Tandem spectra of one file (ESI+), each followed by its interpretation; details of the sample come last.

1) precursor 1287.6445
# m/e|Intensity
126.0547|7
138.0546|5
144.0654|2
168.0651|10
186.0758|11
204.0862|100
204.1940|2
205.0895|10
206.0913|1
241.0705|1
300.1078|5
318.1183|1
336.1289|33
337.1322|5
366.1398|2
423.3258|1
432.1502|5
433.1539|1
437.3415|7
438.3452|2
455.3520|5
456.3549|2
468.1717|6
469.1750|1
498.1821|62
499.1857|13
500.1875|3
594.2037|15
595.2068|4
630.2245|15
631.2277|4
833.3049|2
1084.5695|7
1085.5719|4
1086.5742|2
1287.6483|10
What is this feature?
Ion C62H99N2O26+, likely [M+H]+ of C62H98N2O26; structure open. (p = 0.97). Retention time: 7.0 min.
Peaks: 126.0547 C6H8NO2+; 138.0546 C7H8NO2+; 168.0651 C8H10NO3+; 186.0758 C8H12NO4+; 204.0862 C8H14NO5+; 300.1078 C13H18NO7+; 336.1289 C13H22NO9+; 432.1502 C18H26NO11+; 437.3415 C30H45O2+; 455.3520 C30H47O3+; 1287.6483 precursor

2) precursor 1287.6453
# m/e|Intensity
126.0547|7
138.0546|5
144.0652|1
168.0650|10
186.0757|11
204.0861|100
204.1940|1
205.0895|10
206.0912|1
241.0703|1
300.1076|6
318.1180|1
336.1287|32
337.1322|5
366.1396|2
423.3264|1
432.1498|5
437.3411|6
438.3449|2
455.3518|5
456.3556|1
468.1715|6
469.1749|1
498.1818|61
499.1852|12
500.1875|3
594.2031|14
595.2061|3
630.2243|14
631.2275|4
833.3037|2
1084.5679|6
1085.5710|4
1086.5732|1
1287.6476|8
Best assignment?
Ion C62H99N2O26+, likely [M+H]+ of C62H98N2O26; structure open. (p = 0.97). Retention time: 7.0 min.
Peaks: 126.0547 C6H8NO2+; 138.0546 C7H8NO2+; 168.0650 C8H10NO3+; 186.0757 C8H12NO4+; 204.0861 C8H14NO5+; 300.1076 C13H18NO7+; 336.1287 C13H22NO9+; 432.1498 C18H26NO11+; 437.3411 C30H45O2+; 455.3518 C30H47O3+; 1084.5679 C54H86NO21+; 1287.6476 precursor

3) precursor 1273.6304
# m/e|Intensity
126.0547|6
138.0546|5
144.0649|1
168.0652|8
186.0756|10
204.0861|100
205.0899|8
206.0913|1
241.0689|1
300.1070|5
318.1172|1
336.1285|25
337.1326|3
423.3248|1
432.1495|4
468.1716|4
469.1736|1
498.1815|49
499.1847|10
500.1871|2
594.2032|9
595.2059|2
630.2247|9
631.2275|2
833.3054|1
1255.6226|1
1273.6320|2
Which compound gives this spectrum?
Ion formula C61H97N2O26+; adduct and structure open. Likely class: Organooxygen compounds. (p = 0.95). Retention time: 7.0 min.
Peaks: 126.0547 C6H8NO2+; 138.0546 C7H8NO2+; 168.0652 C8H10NO3+; 186.0756 C8H12NO4+; 204.0861 C8H14NO5+; 300.1070 C13H18NO7+; 336.1285 C13H22NO9+; 1273.6320 precursor

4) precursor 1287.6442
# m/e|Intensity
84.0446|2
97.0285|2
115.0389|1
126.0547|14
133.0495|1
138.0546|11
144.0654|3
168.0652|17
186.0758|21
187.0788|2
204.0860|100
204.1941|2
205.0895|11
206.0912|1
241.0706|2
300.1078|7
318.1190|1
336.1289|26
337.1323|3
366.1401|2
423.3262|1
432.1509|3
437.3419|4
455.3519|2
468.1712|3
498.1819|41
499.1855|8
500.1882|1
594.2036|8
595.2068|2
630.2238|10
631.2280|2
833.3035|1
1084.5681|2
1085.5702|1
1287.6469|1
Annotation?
Ion formula C62H99N2O26+; adduct and structure open. (p = 1.00). Retention time: 7.1 min.
Peaks: 126.0547 C6H8NO2+; 138.0546 C7H8NO2+; 168.0652 C8H10NO3+; 186.0758 C8H12NO4+; 204.0860 C8H14NO5+; 300.1078 C13H18NO7+; 336.1289 C13H22NO9+; 1287.6469 precursor

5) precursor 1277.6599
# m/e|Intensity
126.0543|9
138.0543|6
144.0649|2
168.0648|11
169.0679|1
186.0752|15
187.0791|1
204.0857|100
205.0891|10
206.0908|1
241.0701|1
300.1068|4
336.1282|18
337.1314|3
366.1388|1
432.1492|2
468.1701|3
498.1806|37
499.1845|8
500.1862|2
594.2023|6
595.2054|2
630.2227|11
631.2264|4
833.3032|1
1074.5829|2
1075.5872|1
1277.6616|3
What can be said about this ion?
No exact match. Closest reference: Sarasinoside B1, CC(=O)NC1C(OC2COC(OC3CCC4(C)C5=C(CCC4C3(C)C)C3CCC(C(C)CC(=O)C=C(C)C)C3(C)CC5)C(OC3OC(COC4OCC(O)C(O)C4OC4OC(CO)C(O)C(O)C4O)C(O)C(O)C3NC(C)=O)C2O)OC(CO)C(O)C1O ([M+H]+ 1259.6531), shifted by +18.0106 (+H2O). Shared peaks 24, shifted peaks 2. Ion formula C61H101N2O26+. Probably water added: a hydrated form, or a less dehydrated ion of the same compound; the site is not known. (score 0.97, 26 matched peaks). Retention time: 7.2 min.
Peaks: 126.0543 C6H8NO2+; 138.0543 C7H8NO2+; 144.0649 C6H10NO3+; 168.0648 C8H10NO3+; 186.0752 C8H12NO4+; 204.0857 C8H14NO5+; 241.0701 C11H13O6+; 300.1068 C13H18NO7+; 336.1282 C13H22NO9+; 366.1388 C14H24NO10+; 432.1492 C18H26NO11+; 468.1701 C18H30NO13+; 498.1806 C19H32NO14+; 1074.5829 C53H88NO21+; 1277.6616 precursor

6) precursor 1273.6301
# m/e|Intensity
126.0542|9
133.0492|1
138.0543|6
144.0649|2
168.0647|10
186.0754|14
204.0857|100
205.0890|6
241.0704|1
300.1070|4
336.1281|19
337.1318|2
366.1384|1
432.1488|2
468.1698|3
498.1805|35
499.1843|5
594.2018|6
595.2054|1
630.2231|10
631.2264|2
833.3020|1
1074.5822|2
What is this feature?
Ion formula C61H97N2O26+; adduct and structure open. Likely class: Organooxygen compounds. (p = 0.95). Retention time: 7.2 min.
Peaks: 126.0542 C6H8NO2+; 138.0543 C7H8NO2+; 168.0647 C8H10NO3+; 186.0754 C8H12NO4+; 204.0857 C8H14NO5+; 300.1070 C13H18NO7+; 336.1281 C13H22NO9+; 498.1805 C19H32NO14+

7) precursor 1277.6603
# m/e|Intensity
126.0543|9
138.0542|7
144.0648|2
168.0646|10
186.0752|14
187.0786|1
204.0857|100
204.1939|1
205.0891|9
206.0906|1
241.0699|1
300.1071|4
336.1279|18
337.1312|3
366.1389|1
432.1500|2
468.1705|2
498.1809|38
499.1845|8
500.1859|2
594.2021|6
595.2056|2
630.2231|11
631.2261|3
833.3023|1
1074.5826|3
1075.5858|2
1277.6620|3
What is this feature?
Level 3: related to the [M+H]+ ion of Sarasinoside B1, CC(=O)NC1C(OC2COC(OC3CCC4(C)C5=C(CCC4C3(C)C)C3CCC(C(C)CC(=O)C=C(C)C)C3(C)CC5)C(OC3OC(COC4OCC(O)C(O)C4OC4OC(CO)C(O)C(O)C4O)C(O)C(O)C3NC(C)=O)C2O)OC(CO)C(O)C1O, with +H2O (+18.0106 Da). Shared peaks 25, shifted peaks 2. Ion formula C61H101N2O26+. Reads as water added: a hydrated form, or a less dehydrated ion of the same compound. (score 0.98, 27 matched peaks). Retention time: 7.2 min.
Peaks: 126.0543 C6H8NO2+; 138.0542 C7H8NO2+; 144.0648 C6H10NO3+; 168.0646 C8H10NO3+; 186.0752 C8H12NO4+; 204.0857 C8H14NO5+; 241.0699 C11H13O6+; 300.1071 C13H18NO7+; 336.1279 C13H22NO9+; 366.1389 C14H24NO10+; 432.1500 C18H26NO11+; 468.1705 C18H30NO13+; 498.1809 C19H32NO14+; 1074.5826 C53H88NO21+; 1277.6620 precursor

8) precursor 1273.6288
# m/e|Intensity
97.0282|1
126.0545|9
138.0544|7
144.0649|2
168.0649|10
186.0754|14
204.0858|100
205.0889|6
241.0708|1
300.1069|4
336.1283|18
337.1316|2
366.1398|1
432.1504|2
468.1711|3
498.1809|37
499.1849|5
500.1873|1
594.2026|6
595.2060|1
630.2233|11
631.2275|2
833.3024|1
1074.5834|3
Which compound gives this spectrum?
Ion formula C61H97N2O26+; adduct and structure open. (p = 0.95). Retention time: 7.2 min.
Peaks: 126.0545 C6H8NO2+; 138.0544 C7H8NO2+; 168.0649 C8H10NO3+; 186.0754 C8H12NO4+; 204.0858 C8H14NO5+; 300.1069 C13H18NO7+; 336.1283 C13H22NO9+; 498.1809 C19H32NO14+

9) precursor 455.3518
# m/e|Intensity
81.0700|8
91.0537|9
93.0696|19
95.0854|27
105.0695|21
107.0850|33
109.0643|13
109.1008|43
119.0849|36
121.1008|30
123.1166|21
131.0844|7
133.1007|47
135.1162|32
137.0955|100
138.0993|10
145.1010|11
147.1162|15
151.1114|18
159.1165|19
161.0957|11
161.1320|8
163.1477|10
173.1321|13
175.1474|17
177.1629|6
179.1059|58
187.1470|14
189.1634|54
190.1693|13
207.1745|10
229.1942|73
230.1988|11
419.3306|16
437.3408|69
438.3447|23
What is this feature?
Ion formula C30H47O3+; adduct and structure open. (p = 1.00). Retention time: 7.3 min.
Peaks: 81.0700 C6H9+; 91.0537 C7H7+; 93.0696 C7H9+; 95.0854 C7H11+; 105.0695 C8H9+; 107.0850 C8H11+; 109.0643 C7H9O+; 109.1008 C8H13+; 119.0849 C9H11+; 121.1008 C9H13+; 123.1166 C9H15+; 131.0844 C10H11+; 133.1007 C10H13+; 135.1162 C10H15+; 137.0955 C9H13O+; 145.1010 C11H13+; 147.1162 C11H15+; 151.1114 C10H15O+; 159.1165 C12H15+; 161.0957 C11H13O+; 161.1320 C12H17+; 163.1477 C12H19+; 173.1321 C13H17+; 175.1474 C13H19+; 177.1629 C13H21+; 179.1059 C11H15O2+; 187.1470 C14H19+; 189.1634 C14H21+; 207.1745 C14H23O+; 229.1942 C17H25+; 419.3306 C30H43O+ loss of 2 H2O; 437.3408 C30H45O2+ loss of H2O

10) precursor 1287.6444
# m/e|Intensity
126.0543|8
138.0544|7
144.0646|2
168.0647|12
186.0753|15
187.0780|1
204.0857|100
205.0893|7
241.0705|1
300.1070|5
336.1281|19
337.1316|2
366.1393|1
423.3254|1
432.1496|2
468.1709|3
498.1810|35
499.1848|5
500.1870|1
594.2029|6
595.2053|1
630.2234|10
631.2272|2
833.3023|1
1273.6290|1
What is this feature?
Ion formula C62H99N2O26+; adduct and structure open. (p = 1.00). Retention time: 7.3 min.
Peaks: 126.0543 C6H8NO2+; 138.0544 C7H8NO2+; 168.0647 C8H10NO3+; 186.0753 C8H12NO4+; 204.0857 C8H14NO5+; 300.1070 C13H18NO7+; 336.1281 C13H22NO9+

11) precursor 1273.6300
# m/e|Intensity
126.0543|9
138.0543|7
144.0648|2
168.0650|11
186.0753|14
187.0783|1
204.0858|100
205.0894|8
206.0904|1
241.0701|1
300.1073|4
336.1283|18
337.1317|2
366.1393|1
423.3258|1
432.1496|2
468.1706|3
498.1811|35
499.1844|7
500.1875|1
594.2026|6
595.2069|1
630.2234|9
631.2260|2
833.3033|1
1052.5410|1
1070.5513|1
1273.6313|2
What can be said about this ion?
Ion formula C61H97N2O26+; adduct and structure open. Likely class: Organooxygen compounds. (p = 0.95). Retention time: 7.3 min.
Peaks: 126.0543 C6H8NO2+; 138.0543 C7H8NO2+; 168.0650 C8H10NO3+; 186.0753 C8H12NO4+; 204.0858 C8H14NO5+; 300.1073 C13H18NO7+; 336.1283 C13H22NO9+; 1273.6313 precursor

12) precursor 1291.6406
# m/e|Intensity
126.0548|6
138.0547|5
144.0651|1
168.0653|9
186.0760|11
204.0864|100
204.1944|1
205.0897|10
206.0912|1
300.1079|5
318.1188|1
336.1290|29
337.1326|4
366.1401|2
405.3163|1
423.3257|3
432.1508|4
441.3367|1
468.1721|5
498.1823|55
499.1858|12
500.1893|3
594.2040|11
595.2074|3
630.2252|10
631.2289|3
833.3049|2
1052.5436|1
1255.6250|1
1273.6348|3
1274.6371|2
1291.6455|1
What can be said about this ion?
Ion formula C61H99N2O27+; adduct and structure open. (p = 0.99). Retention time: 7.3 min.
Peaks: 126.0548 C6H8NO2+; 138.0547 C7H8NO2+; 168.0653 C8H10NO3+; 186.0760 C8H12NO4+; 204.0864 C8H14NO5+; 300.1079 C13H18NO7+; 336.1290 C13H22NO9+; 1291.6455 precursor

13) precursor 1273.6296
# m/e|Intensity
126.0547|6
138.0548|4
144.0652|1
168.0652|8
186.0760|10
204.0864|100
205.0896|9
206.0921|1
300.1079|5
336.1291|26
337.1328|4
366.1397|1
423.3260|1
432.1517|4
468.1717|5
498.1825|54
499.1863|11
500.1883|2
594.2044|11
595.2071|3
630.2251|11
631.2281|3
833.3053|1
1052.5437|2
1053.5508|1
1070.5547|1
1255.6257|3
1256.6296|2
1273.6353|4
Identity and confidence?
Ion C61H97N2O26+, likely [M+H]+ of C61H96N2O26; structure open. (p = 0.95). Retention time: 7.3 min.
Peaks: 126.0547 C6H8NO2+; 168.0652 C8H10NO3+; 186.0760 C8H12NO4+; 204.0864 C8H14NO5+; 300.1079 C13H18NO7+; 336.1291 C13H22NO9+; 1273.6353 precursor
Candidates for C61H96N2O26 [M+H]+, with the chance of each: CC(=O)NC1C(OC2COC(OC3CCC4(C)C5=CCC6(C)C(CCC6C(C)CC(=O)C=C(C)C)C(=CCC4C3(C)C)O5)C(OC3OC(COC4OCC(O)C(O)C4OC4OC(CO)C(O)C(O)C4O)C(O)C(O)C3NC(C)=O)C2O)OC(CO)C(O)C1O (in silico) 0.11; none of these 0.89

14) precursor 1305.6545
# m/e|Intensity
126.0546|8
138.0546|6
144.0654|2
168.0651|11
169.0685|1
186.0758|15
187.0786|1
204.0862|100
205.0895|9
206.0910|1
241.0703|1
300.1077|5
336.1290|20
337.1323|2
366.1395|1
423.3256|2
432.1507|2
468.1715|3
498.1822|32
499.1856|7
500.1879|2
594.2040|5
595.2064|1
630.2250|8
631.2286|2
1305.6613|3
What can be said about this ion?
Ion formula C62H101N2O27+; adduct and structure open. (p = 0.98). Retention time: 7.3 min.
Peaks: 126.0546 C6H8NO2+; 138.0546 C7H8NO2+; 168.0651 C8H10NO3+; 186.0758 C8H12NO4+; 204.0862 C8H14NO5+; 300.1077 C13H18NO7+; 336.1290 C13H22NO9+; 1305.6613 precursor

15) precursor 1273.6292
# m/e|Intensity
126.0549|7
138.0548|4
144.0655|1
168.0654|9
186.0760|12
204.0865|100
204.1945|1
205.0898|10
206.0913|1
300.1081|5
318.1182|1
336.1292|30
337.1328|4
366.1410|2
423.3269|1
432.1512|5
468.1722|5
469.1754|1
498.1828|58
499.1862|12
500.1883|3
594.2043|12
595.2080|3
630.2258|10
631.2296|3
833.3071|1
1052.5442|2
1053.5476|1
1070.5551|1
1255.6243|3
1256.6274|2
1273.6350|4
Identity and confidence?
Ion formula C61H97N2O26+; adduct and structure open. (p = 0.95). Retention time: 7.3 min.
Peaks: 126.0549 C6H8NO2+; 138.0548 C7H8NO2+; 168.0654 C8H10NO3+; 186.0760 C8H12NO4+; 204.0865 C8H14NO5+; 300.1081 C13H18NO7+; 336.1292 C13H22NO9+; 1273.6350 precursor

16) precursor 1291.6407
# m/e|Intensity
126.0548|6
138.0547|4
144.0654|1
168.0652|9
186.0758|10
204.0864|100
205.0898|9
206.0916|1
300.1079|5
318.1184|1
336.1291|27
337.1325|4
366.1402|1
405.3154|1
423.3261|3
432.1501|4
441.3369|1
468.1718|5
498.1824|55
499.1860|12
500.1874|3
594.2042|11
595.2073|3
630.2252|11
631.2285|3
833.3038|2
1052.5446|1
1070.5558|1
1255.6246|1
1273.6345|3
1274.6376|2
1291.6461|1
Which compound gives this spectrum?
Ion C61H99N2O27+, likely [M+H]+ of C61H98N2O27; structure open. (p = 0.96). Retention time: 7.3 min.
Peaks: 126.0548 C6H8NO2+; 138.0547 C7H8NO2+; 168.0652 C8H10NO3+; 186.0758 C8H12NO4+; 204.0864 C8H14NO5+; 300.1079 C13H18NO7+; 336.1291 C13H22NO9+; 1291.6461 precursor

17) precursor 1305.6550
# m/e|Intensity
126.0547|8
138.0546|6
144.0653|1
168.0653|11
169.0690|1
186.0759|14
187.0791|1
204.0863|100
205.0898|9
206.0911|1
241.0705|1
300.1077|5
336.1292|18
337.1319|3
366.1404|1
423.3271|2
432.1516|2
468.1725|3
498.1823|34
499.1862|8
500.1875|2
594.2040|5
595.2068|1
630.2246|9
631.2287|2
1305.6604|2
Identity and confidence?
Ion formula C62H101N2O27+; adduct and structure open. (p = 0.98). Retention time: 7.4 min.
Peaks: 126.0547 C6H8NO2+; 138.0546 C7H8NO2+; 168.0653 C8H10NO3+; 186.0759 C8H12NO4+; 204.0863 C8H14NO5+; 300.1077 C13H18NO7+; 336.1292 C13H22NO9+; 1305.6604 precursor

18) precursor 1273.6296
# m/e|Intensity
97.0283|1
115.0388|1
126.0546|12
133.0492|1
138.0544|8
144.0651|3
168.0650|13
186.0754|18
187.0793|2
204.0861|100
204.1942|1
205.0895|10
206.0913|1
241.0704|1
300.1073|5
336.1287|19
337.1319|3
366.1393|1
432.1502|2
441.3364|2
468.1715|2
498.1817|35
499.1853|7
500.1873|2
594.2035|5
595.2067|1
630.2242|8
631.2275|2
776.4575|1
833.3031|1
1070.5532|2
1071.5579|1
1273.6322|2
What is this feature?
Ion formula C61H97N2O26+; adduct and structure open. (p = 0.95). Retention time: 7.4 min.
Peaks: 126.0546 C6H8NO2+; 138.0544 C7H8NO2+; 168.0650 C8H10NO3+; 186.0754 C8H12NO4+; 204.0861 C8H14NO5+; 300.1073 C13H18NO7+; 336.1287 C13H22NO9+; 1273.6322 precursor

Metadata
Organism: Melophlus (sponge)
Method: C18 reversed phase, positive ESI, Bruker ImpactII Qq-TOF
Extract: dichloromethane-methanol (1:1)
Material: frozen sponge tissue
Setting: Guam
Title: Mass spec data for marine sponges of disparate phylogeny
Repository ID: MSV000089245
